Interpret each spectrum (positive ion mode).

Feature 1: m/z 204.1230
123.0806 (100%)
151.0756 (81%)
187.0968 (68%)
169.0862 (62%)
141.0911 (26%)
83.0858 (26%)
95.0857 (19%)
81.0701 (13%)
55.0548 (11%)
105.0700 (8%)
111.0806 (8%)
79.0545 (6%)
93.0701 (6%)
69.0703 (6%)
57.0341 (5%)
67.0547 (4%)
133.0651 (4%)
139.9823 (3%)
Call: Ion C9H18NO4+, likely [M+NH4]+ of C9H14O4; structure open. Elutes at 110 s.
Peak assignments: 187.0968: C9H15O4+ loss of NH3 | 169.0862: C9H13O3+ loss of H2O + NH3 | 151.0756: C9H11O2+ loss of 2 H2O + NH3 | 141.0911: C8H13O2+ loss of CH5NO2 | 111.0806: C7H11O+ loss of C2H7NO3 | 105.0700: C8H9+ loss of CH9NO4 | 95.0857: C7H11+ | 93.0701: C7H9+ | 83.0858: C6H11+ | 81.0701: C6H9+ | 79.0545: C6H7+ | 69.0703: C5H9+ | 57.0341: C3H5O+ | 55.0548: C4H7+

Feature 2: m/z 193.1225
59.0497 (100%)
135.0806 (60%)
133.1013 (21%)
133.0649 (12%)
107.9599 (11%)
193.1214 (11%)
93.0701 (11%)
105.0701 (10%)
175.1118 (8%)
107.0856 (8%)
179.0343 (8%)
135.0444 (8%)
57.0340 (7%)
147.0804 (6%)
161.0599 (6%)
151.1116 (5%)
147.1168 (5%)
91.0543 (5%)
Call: The ion is C12H17O2+. Elutes at 106 s.
Peak assignments: 193.1214: precursor | 175.1118: C12H15O+ loss of H2O | 151.1116: C10H15O+ loss of C2H2O | 147.1168: C11H15+ loss of CH2O2 | 147.0804: C10H11O+ loss of C2H6O | 135.0806: C9H11O+ loss of C3H6O | 135.0444: C8H7O2+ loss of C4H10 | 133.0649: C9H9O+ loss of C3H8O | 107.0856: C8H11+ loss of C4H6O2 | 105.0701: C8H9+ loss of C4H8O2 | 93.0701: C7H9+ | 91.0543: C7H7+ | 59.0497: C3H7O+ | 57.0340: C3H5O+

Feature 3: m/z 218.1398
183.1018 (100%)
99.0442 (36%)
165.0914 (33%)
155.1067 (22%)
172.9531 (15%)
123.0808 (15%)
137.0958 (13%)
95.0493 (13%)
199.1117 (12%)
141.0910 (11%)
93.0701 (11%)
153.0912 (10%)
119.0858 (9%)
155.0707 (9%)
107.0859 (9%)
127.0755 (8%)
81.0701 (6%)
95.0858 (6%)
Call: Ion C10H20NO4+, likely [M+NH4]+ of C10H16O4; structure open. Elutes at 124 s.
Peak assignments: 183.1018: C10H15O3+ loss of H2O + NH3 | 165.0914: C10H13O2+ loss of 2 H2O + NH3 | 155.1067: C9H15O2+ loss of CH5NO2 | 155.0707: C8H11O3+ loss of C2H9NO | 153.0912: C9H13O2+ loss of CH7NO2 | 141.0910: C8H13O2+ loss of C2H7NO2 | 137.0958: C9H13O+ loss of CH7NO3 | 127.0755: C7H11O2+ loss of C3H9NO2 | 119.0858: C9H11+ loss of CH9NO4 | 107.0859: C8H11+ | 99.0442: C5H7O2+ | 95.0858: C7H11+ | 95.0493: C6H7O+ | 93.0701: C7H9+ | 81.0701: C6H9+
Ranked candidates for C10H16O4 [M+NH4]+: 6,9-dioxo-decanoic acid, CC(=O)CCC(=O)CCCCC(=O)O: 0.17 | something else: 0.83

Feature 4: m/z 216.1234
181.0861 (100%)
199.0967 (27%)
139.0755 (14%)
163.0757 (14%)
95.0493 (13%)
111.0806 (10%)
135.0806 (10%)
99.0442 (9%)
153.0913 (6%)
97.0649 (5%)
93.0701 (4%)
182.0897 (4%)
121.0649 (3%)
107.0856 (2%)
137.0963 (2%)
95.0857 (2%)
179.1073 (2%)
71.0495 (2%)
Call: Ion C10H18NO4+, likely [M+NH4]+ of C10H14O4; structure open. Elutes at 112 s.
Peak assignments: 199.0967: C10H15O4+ loss of NH3 | 181.0861: C10H13O3+ loss of H2O + NH3 | 163.0757: C10H11O2+ loss of 2 H2O + NH3 | 153.0913: C9H13O2+ loss of CH5NO2 | 139.0755: C8H11O2+ loss of C2H7NO2 | 135.0806: C9H11O+ loss of CH7NO3 | 111.0806: C7H11O+ | 99.0442: C5H7O2+ | 97.0649: C6H9O+ | 95.0493: C6H7O+ | 93.0701: C7H9+
Ranked candidates for C10H14O4 [M+NH4]+: 1-(2-methyl-5-oxooxolan-2-yl)pentane-1,4-dione, CC(=O)CCC(=O)C1(C)CCC(=O)O1: 0.15 | 5-methyl-5-[(5-oxooxolan-2-yl)methyl]oxolan-2-one, CC1(CC2CCC(=O)O2)CCC(=O)O1: 0.03 | something else: 0.82

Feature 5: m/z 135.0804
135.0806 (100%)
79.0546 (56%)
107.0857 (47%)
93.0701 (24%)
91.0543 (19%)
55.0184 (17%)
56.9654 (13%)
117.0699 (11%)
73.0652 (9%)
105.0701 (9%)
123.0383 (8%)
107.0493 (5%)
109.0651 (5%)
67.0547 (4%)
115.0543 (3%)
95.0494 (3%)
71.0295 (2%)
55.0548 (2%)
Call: The ion is C9H11O+. Elutes at 123 s.
Peak assignments: 135.0806: precursor | 117.0699: C9H9+ loss of H2O | 109.0651: C7H9O+ loss of C2H2 | 107.0857: C8H11+ loss of CO | 107.0493: C7H7O+ loss of C2H4 | 105.0701: C8H9+ loss of CH2O | 95.0494: C6H7O+ loss of C3H4 | 93.0701: C7H9+ loss of C2H2O | 91.0543: C7H7+ loss of C2H4O | 79.0546: C6H7+ loss of C3H4O | 67.0547: C5H7+ loss of C4H4O | 55.0184: C3H3O+ loss of C6H8

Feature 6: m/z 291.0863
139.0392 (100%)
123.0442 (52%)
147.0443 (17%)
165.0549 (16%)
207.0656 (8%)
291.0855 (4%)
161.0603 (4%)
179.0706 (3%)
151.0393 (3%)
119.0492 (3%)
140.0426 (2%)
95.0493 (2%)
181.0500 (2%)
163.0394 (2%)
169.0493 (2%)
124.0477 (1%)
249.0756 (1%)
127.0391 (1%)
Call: C15H14O6, seen as [M+H]+. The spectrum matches epicatechin, Oc1cc(O)c2c(c1)OC(c1ccc(O)c(O)c1)C(O)C2 (MSI level 2). Could also be 3`,4,4`,5,7-Pentahydroxyflavan (Oc1cc(O)c2c(c1)OC(c1ccc(O)c(O)c1)CC2O). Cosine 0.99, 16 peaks. Elutes at 102 s.
Peak assignments: 291.0855: precursor | 249.0756: C13H13O5+ loss of C2H2O | 207.0656: C11H11O4+ loss of C4H4O2 | 181.0500: C9H9O4+ | 179.0706: C10H11O3+ | 169.0493: C8H9O4+ | 165.0549: C9H9O3+ | 163.0394: C9H7O3+ | 161.0603: C10H9O2+ | 151.0393: C8H7O3+ | 147.0443: C9H7O2+ | 139.0392: C7H7O3+ | 123.0442: C7H7O2+ | 119.0492: C8H7O+ | 95.0493: C6H7O+

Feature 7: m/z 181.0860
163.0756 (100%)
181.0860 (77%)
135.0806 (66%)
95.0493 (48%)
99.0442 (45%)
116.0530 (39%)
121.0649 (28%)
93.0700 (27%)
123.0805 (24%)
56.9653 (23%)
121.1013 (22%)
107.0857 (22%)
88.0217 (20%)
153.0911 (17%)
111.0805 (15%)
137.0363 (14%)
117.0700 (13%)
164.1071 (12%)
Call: The ion is C10H13O3+. Co-elutes with scan 4, which gives this ion as a fragment: possibly formed in the source. Elutes at 114 s.
Peak assignments: 181.0860: precursor | 163.0756: C10H11O2+ loss of H2O | 153.0911: C9H13O2+ loss of CO | 135.0806: C9H11O+ loss of CH2O2 | 121.0649: C8H9O+ loss of C2H4O2 | 117.0700: C9H9+ loss of CH2O2 + H2O | 111.0805: C7H11O+ loss of C3H2O2 | 107.0857: C8H11+ loss of C2H2O3 | 99.0442: C5H7O2+ loss of C5H6O | 95.0493: C6H7O+ loss of C4H6O2 | 93.0700: C7H9+ loss of C3H4O3

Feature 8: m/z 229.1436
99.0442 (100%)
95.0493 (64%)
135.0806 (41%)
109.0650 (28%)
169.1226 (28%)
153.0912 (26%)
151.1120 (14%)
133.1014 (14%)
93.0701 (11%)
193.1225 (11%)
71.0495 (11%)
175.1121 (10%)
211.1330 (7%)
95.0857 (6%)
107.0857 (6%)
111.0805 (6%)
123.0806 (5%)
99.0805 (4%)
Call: Ion C12H21O4+, likely [M+H]+ of C12H20O4; structure open. Elutes at 108 s.
Peak assignments: 211.1330: C12H19O3+ loss of H2O | 193.1225: C12H17O2+ loss of 2 H2O | 175.1121: C12H15O+ loss of 3 H2O | 169.1226: C10H17O2+ loss of C2H4O2 | 153.0912: C9H13O2+ loss of C3H8O2 | 151.1120: C10H15O+ loss of C2H6O3 | 135.0806: C9H11O+ loss of C3H10O3 | 111.0805: C7H11O+ | 109.0650: C7H9O+ | 107.0857: C8H11+ | 99.0805: C6H11O+ | 99.0442: C5H7O2+ | 95.0857: C7H11+ | 95.0493: C6H7O+ | 93.0701: C7H9+ | 71.0495: C4H7O+

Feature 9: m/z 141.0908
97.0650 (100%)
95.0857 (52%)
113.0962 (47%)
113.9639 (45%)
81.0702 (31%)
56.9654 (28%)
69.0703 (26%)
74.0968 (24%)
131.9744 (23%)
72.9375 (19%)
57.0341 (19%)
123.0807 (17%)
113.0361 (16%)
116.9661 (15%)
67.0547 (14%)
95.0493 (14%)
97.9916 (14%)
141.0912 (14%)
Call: The ion is C8H13O2+. Elutes at 103 s.
Peak assignments: 141.0912: precursor | 113.0962: C7H13O+ loss of CO | 97.0650: C6H9O+ loss of C2H4O | 95.0857: C7H11+ loss of CH2O2 | 95.0493: C6H7O+ loss of C2H6O | 81.0702: C6H9+ loss of C2H4O2 | 69.0703: C5H9+ loss of C3H4O2 | 67.0547: C5H7+ loss of C3H6O2 | 57.0341: C3H5O+ loss of C5H8O

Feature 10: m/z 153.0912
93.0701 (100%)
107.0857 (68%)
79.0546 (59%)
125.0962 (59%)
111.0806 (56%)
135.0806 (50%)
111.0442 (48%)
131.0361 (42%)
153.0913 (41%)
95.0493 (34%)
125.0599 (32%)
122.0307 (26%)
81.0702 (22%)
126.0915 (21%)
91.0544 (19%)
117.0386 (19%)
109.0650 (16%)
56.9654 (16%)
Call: The ion is C9H13O2+. Elutes at 123 s.
Peak assignments: 153.0913: precursor | 135.0806: C9H11O+ loss of H2O | 125.0599: C7H9O2+ loss of C2H4 | 111.0806: C7H11O+ loss of C2H2O | 111.0442: C6H7O2+ loss of C3H6 | 109.0650: C7H9O+ loss of C2H4O | 107.0857: C8H11+ loss of CH2O2 | 95.0493: C6H7O+ loss of C3H6O | 93.0701: C7H9+ loss of C2H4O2 | 91.0544: C7H7+ loss of C2H6O2 | 81.0702: C6H9+ loss of C3H4O2 | 79.0546: C6H7+ loss of C3H6O2

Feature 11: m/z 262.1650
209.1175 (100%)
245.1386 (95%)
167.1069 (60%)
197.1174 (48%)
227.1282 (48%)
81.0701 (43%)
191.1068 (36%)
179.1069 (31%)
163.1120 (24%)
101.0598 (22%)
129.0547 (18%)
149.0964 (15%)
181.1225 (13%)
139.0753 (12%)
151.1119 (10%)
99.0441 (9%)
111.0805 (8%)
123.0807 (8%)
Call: Ion C12H24NO5+, likely [M+NH4]+ of C12H20O5; structure open. Elutes at 116 s.
Peak assignments: 245.1386: C12H21O5+ loss of NH3 | 227.1282: C12H19O4+ loss of H2O + NH3 | 209.1175: C12H17O3+ loss of 2 H2O + NH3 | 197.1174: C11H17O3+ loss of CH7NO2 | 191.1068: C12H15O2+ loss of H9NO3 | 181.1225: C11H17O2+ loss of CH7NO3 | 179.1069: C11H15O2+ loss of CH9NO3 | 167.1069: C10H15O2+ loss of C2H9NO3 | 163.1120: C11H15O+ loss of CH9NO4 | 151.1119: C10H15O+ | 149.0964: C10H13O+ | 139.0753: C8H11O2+ | 129.0547: C6H9O3+ | 111.0805: C7H11O+ | 101.0598: C5H9O2+ | 99.0441: C5H7O2+ | 81.0701: C6H9+

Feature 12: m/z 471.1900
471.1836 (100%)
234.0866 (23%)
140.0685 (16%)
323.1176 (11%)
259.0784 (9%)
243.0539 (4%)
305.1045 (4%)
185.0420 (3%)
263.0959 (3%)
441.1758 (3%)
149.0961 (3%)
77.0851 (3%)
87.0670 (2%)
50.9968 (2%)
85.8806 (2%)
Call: Unassigned. Elutes at 123 s.

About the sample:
Source: Homo sapiens
MS platform: Q Exactive
Study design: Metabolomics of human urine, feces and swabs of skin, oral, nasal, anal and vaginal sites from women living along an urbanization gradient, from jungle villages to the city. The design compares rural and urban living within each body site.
Method: C18 positive ESI, Q Exactive
Clinical group: healthy
Extract: ethanol-water (9:1)
Material: arm skin
Study: Amerindians UrbanizationGradient
